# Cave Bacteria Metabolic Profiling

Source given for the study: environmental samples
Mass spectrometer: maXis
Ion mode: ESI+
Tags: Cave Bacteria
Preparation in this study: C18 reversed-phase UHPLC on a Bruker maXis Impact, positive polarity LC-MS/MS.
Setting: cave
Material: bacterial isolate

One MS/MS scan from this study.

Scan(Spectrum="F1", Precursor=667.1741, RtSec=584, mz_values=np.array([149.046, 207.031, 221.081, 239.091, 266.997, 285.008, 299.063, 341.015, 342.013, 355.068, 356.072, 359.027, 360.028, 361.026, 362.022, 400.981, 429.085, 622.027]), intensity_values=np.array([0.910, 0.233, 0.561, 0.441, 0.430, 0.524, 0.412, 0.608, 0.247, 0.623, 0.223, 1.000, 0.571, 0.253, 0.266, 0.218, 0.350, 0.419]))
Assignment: Unassigned.
